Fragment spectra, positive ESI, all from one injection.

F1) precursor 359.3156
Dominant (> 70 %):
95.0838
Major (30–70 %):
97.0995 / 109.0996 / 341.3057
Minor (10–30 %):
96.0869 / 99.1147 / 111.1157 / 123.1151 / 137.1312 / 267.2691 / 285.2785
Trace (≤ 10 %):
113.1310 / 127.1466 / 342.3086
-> [M+H]+ of MG 18:0, C21H42O4. Estimated probability 0.90. It comes off at 13.6 min.
Fragment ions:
95.0838 = C7H11+
97.0995 = C7H13+
99.1147 = C7H15+
109.0996 = C8H13+
111.1157 = C8H15+
113.1310 = C8H17+
123.1151 = C9H15+
127.1466 = C9H19+
137.1312 = C10H17+
285.2785 = C18H37O2+ loss of C3H6O2
341.3057 = C21H41O3+ loss of H2O

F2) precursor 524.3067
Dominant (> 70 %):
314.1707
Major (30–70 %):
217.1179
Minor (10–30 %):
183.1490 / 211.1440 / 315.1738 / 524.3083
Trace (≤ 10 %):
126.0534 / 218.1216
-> Likely formula C25H41N5O7 ([M+H]+, ion C25H42N5O7+). Likely class: Polypeptides. Estimated probability 0.98. It comes off at 3.6 min.
Structure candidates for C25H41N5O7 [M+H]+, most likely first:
CCC(C)C(NC(=O)C1CCCN1)C(=O)N1CCCC1C(=O)N1CCCC1C(=O)NC(C(=O)O)C(C)O (in silico): 16%
CC(C)CC(NC(=O)C1CCCN1)C(=O)N1CCCC1C(=O)N1CCCC1C(=O)NC(C(=O)O)C(C)O (in silico): 8%
other: 76%
Fragment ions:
183.1490 = C10H19N2O+
524.3083 = C25H42N5O7+ precursor

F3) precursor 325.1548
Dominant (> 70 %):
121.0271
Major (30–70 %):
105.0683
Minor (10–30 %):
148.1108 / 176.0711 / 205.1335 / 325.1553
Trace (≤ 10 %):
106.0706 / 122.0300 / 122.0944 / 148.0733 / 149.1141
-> Likely formula C19H20N2O3 ([M+H]+, ion C19H21N2O3+). Likely class: Carboxylic acids and derivatives. Estimated probability 0.95. It comes off at 9.0 min.
Structure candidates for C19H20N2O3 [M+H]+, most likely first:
CC1OC(c2ccccc2O)=NC1C(=O)NCCc1ccccc1: 50%
other: 50%
Fragment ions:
105.0683 = C8H9+
121.0271 = C7H5O2+
122.0944 = C8H12N+
148.0733 = C9H10NO+ loss of C10H11NO2
148.1108 = C10H14N+ loss of C9H7NO3
205.1335 = C12H17N2O+ loss of C7H4O2
325.1553 = C19H21N2O3+ precursor

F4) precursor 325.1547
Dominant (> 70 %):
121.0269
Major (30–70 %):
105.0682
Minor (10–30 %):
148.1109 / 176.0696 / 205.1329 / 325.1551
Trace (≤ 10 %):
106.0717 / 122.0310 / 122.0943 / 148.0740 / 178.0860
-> Likely formula C19H20N2O3 ([M+H]+, ion C19H21N2O3+). Likely class: Carboxylic acids and derivatives. Estimated probability 0.95. It comes off at 9.0 min.
Structure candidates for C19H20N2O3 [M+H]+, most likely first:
CC1OC(c2ccccc2O)=NC1C(=O)NCCc1ccccc1: 50%
other: 50%
Fragment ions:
105.0682 = C8H9+
121.0269 = C7H5O2+
122.0943 = C8H12N+
148.0740 = C9H10NO+ loss of C10H11NO2
148.1109 = C10H14N+ loss of C9H7NO3
176.0696 = C10H10NO2+ loss of C9H11NO
205.1329 = C12H17N2O+ loss of C7H4O2
325.1551 = C19H21N2O3+ precursor

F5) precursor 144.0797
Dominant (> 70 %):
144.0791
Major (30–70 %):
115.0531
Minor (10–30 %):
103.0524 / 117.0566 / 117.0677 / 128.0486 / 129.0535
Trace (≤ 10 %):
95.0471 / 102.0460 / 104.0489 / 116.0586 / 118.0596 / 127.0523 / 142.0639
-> Ion formula C10H10N+; adduct and structure open. Estimated probability 0.98. It comes off at 3.7 min.
Fragment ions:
103.0524 = C8H7+ loss of C2H3N
104.0489 = C7H6N+ loss of C3H4
115.0531 = C9H7+ loss of CH3N
117.0677 = C9H9+ loss of HCN
127.0523 = C10H7+ loss of NH3
128.0486 = C9H6N+ loss of CH4

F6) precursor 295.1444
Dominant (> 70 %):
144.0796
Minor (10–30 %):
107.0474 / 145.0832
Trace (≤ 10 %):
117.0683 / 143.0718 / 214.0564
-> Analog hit: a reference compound | Cc1cccc(C)c1C(=O)N(C=O)CCc1c[nH]c2ccccc12 | [M+H]+ | delta -26.0157 | -C2H2. Likely C18H18N2O2, observed as [M+H]+. Reads as C2H2 fewer. It comes off at 7.0 min.
Fragment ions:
107.0474 = C7H7O+ loss of C11H12N2O
117.0683 = C9H9+ loss of C9H10N2O2

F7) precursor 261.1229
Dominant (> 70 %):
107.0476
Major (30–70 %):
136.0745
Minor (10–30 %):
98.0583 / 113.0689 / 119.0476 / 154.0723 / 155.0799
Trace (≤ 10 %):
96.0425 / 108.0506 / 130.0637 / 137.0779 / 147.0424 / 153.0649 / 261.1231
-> [M+H]+, C14H16N2O3, O=C1NC(Cc2ccc(O)cc2)C(=O)N2CCCC12, cyclo(tyrosyl-prolyl) [level 2]. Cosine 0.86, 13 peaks. It comes off at 1.7 min.
Fragment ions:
98.0583 = C5H8NO+ loss of C9H9NO2
107.0476 = C7H7O+ hydroxybenzyl
113.0689 = C5H9N2O+ loss of C9H8O2
119.0476 = C8H7O+ loss of C6H10N2O2
136.0745 = C8H10NO+ tyrosine immonium
147.0424 = C9H7O2+ loss of C5H10N2O
153.0649 = C7H9N2O2+ from *C1NC(=O)C2CCCN2C1=O
155.0799 = C7H11N2O2+ from *C1NC(=O)C2CCCN2C1=O
261.1231 = C14H17N2O3+ precursor

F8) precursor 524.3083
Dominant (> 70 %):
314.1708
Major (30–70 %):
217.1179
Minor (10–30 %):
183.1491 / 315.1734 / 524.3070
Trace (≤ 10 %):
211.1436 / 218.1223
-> Likely formula C25H41N5O7 ([M+H]+, ion C25H42N5O7+). Likely class: Polypeptides. Estimated probability 0.98. It comes off at 3.5 min.
Structure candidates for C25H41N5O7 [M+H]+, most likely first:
CCC(C)C(NC(=O)C1CCCN1)C(=O)N1CCCC1C(=O)N1CCCC1C(=O)NC(C(=O)O)C(C)O (in silico): 16%
CC(C)CC(NC(=O)C1CCCN1)C(=O)N1CCCC1C(=O)N1CCCC1C(=O)NC(C(=O)O)C(C)O (in silico): 8%
other: 76%
Fragment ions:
183.1491 = C10H19N2O+
211.1436 = C11H19N2O2+
524.3070 = C25H42N5O7+ precursor

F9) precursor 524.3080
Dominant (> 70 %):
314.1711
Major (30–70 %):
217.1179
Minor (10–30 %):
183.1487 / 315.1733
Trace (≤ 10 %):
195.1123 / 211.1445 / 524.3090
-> Likely formula C25H41N5O7 ([M+H]+, ion C25H42N5O7+). Likely class: Polypeptides. Estimated probability 0.99. It comes off at 3.4 min.
Structure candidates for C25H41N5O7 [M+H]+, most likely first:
CCC(C)C(NC(=O)C1CCCN1)C(=O)N1CCCC1C(=O)N1CCCC1C(=O)NC(C(=O)O)C(C)O (in silico): 16%
CC(C)CC(NC(=O)C1CCCN1)C(=O)N1CCCC1C(=O)N1CCCC1C(=O)NC(C(=O)O)C(C)O (in silico): 8%
other: 76%
Fragment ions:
183.1487 = C10H19N2O+
195.1123 = C10H15N2O2+
211.1445 = C16H19+
524.3090 = C25H42N5O7+ precursor

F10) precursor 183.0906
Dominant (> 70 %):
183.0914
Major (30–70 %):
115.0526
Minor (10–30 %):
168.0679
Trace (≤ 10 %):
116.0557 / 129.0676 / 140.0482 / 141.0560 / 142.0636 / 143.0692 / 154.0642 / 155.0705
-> C12H10N2, seen as [M+H]+. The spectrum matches Harman, Cc1nccc2c1[nH]c1ccccc12 (MSI level 2). It comes off at 4.2 min.
Fragment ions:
115.0526 = C9H7+ loss of C3H4N2
129.0676 = C10H9+ loss of C2H2N2
140.0482 = C10H6N+ loss of C2H5N
142.0636 = C10H8N+ loss of C2H3N
154.0642 = C11H8N+ loss of CH3N
183.0914 = C12H11N2+ precursor

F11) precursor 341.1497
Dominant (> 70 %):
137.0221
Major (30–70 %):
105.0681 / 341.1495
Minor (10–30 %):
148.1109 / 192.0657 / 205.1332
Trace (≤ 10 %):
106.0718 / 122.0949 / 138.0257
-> Likely formula C19H20N2O4 ([M+H]+, ion C19H21N2O4+). Likely class: Carboxylic acids and derivatives. Estimated probability 0.95. It comes off at 7.9 min.
Fragment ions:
105.0681 = C8H9+
122.0949 = C8H12N+
137.0221 = C7H5O3+
148.1109 = C10H14N+ loss of C9H7NO4
205.1332 = C12H17N2O+ loss of C7H4O3
341.1495 = C19H21N2O4+ precursor

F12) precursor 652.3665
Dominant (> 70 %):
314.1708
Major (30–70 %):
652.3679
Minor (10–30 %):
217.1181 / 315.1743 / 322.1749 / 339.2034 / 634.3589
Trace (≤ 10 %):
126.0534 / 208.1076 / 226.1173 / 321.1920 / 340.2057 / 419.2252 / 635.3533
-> Likely formula C30H49N7O9 ([M+H]+, ion C30H50N7O9+). Likely class: Polypeptides. Estimated probability 0.90. It comes off at 3.8 min.
Structure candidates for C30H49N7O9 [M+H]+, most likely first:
CC(C)CC(NC(=O)C1CCCN1C(=O)C(N)CCC(N)=O)C(=O)N1CCCC1C(=O)N1CCCC1C(=O)NC(C(=O)O)C(C)O (in silico): 13%
other: 87%
Fragment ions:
126.0534 = C6H8NO2+
226.1173 = C10H16N3O3+
339.2034 = C21H27N2O2+
652.3679 = C30H50N7O9+ precursor

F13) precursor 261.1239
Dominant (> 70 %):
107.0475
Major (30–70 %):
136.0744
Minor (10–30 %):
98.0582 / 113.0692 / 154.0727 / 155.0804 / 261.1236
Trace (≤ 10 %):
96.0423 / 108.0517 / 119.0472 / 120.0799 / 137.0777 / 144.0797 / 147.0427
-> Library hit: cyclo(tyrosyl-prolyl); C14H16N2O3; [M+H]+; O=C1NC(Cc2ccc(O)cc2)C(=O)N2CCCC12. Belongs to Organic acids and derivatives / Carboxylic acids and derivatives. It comes off at 2.1 min.
Fragment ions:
96.0423 = C5H6NO+ loss of C9H11NO2
98.0582 = C5H8NO+ loss of C9H9NO2
107.0475 = C7H7O+ hydroxybenzyl
113.0692 = C5H9N2O+ loss of C9H8O2
119.0472 = C8H7O+ loss of C6H10N2O2
136.0744 = C8H10NO+ tyrosine immonium
147.0427 = C9H7O2+ loss of C5H10N2O
155.0804 = C7H11N2O2+ from *C1NC(=O)C2CCCN2C1=O
261.1236 = C14H17N2O3+ precursor

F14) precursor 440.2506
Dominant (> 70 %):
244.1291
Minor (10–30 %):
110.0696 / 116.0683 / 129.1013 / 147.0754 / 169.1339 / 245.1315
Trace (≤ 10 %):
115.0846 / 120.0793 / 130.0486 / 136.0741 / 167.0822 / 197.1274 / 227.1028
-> Likely formula C20H33N5O6 ([M+H]+, ion C20H34N5O6+). Estimated probability 0.92. It comes off at 4.4 min.
Structure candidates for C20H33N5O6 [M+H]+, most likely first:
CC(C)C(NC(=O)C1CCCN1)C(=O)N1CCCC1C(=O)NC(CCC(N)=O)C(=O)O (in silico): 16%
other: 84%
Fragment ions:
110.0696 = C5H8N3+
120.0793 = C8H10N+
129.1013 = C6H13N2O+
130.0486 = C5H8NO3+
136.0741 = C8H10NO+
147.0754 = C5H11N2O3+
167.0822 = C13H11+
169.1339 = C9H17N2O+
197.1274 = C10H17N2O2+

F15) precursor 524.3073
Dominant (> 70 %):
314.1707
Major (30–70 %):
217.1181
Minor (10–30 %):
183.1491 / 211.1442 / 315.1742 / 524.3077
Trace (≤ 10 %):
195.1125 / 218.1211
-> Likely formula C25H41N5O7 ([M+H]+, ion C25H42N5O7+). Estimated probability 0.99. It comes off at 3.8 min.
Structure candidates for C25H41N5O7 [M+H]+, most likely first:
CCC(C)C(NC(=O)C1CCCN1)C(=O)N1CCCC1C(=O)N1CCCC1C(=O)NC(C(=O)O)C(C)O (in silico): 16%
CC(C)CC(NC(=O)C1CCCN1)C(=O)N1CCCC1C(=O)N1CCCC1C(=O)NC(C(=O)O)C(C)O (in silico): 8%
other: 76%
Fragment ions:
183.1491 = C10H19N2O+
524.3077 = C25H42N5O7+ precursor

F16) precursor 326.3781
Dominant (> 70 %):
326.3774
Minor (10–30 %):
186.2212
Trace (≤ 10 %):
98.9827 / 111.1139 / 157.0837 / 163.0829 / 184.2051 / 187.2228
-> Didecyl-dimethylammonium, CCCCCCCCCC[N+](C)(C)CCCCCCCCCC or a close isomer (C22H48N, [M]+). Likely class: Organonitrogen compounds. Estimated probability 0.96. It comes off at 11.8 min.
Structure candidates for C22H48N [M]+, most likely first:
Didecyl-dimethylammonium, CCCCCCCCCC[N+](C)(C)CCCCCCCCCC: 96%
other: 4%
Fragment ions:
184.2051 = C12H26N+ loss of C10H22
186.2212 = C12H28N+ loss of C10H20
326.3774 = C22H48N+ precursor

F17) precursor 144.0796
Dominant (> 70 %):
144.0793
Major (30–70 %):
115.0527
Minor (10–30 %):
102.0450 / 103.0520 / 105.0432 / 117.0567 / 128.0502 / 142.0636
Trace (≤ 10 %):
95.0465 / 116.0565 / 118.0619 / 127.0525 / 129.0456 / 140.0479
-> Ion formula C10H10N+; adduct and structure open. Estimated probability 0.99. It comes off at 3.8 min.
Fragment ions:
103.0520 = C8H7+ loss of C2H3N
115.0527 = C9H7+ loss of CH3N
127.0525 = C10H7+ loss of NH3

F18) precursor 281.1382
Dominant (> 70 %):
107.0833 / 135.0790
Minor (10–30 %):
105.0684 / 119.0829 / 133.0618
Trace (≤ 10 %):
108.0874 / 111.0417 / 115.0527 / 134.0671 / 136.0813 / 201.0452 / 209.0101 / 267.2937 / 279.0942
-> Ion formula C15H21O5+; adduct and structure open. Estimated probability 0.99. It comes off at 8.8 min.
Structure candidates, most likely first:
C=CC1=CC=C(C2OCC3OC(O)CC(O)C3O2)CC1 as [M+H]+: 6%
Cc1ccc(C2OC(CO)C(O)C(C(O)CO)O2)cc1C as [M+H-H2O]+: 4%
other: 90%
Fragment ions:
105.0684 = C8H9+ loss of C7H12O5
107.0833 = C8H11+ loss of C7H10O5
119.0829 = C9H11+ loss of C6H10O5
133.0618 = C9H9O+ loss of C6H12O4
135.0790 = C9H11O+ loss of C6H10O4

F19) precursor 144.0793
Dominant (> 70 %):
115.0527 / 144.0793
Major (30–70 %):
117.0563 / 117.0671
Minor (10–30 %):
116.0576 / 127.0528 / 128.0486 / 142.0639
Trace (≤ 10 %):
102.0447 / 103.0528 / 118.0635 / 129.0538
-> Ion formula C10H10N+; adduct and structure open. Likely class: Indoles and derivatives. Estimated probability 0.98. It comes off at 1.8 min.
Fragment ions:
103.0528 = C8H7+ loss of C2H3N
115.0527 = C9H7+ loss of CH3N
117.0671 = C9H9+ loss of HCN
118.0635 = C8H8N+ loss of C2H2
127.0528 = C10H7+ loss of NH3
128.0486 = C9H6N+ loss of CH4

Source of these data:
Species: Xenorhabdus
Instrument: impact
Preparation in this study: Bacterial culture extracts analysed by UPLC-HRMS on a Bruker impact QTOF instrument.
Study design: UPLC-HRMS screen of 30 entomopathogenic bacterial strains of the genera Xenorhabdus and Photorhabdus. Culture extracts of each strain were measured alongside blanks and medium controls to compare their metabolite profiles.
Project: Xenorhabdus Photorhabdus GoetheUni
Tags: Xenorhabdus, Photorhabus
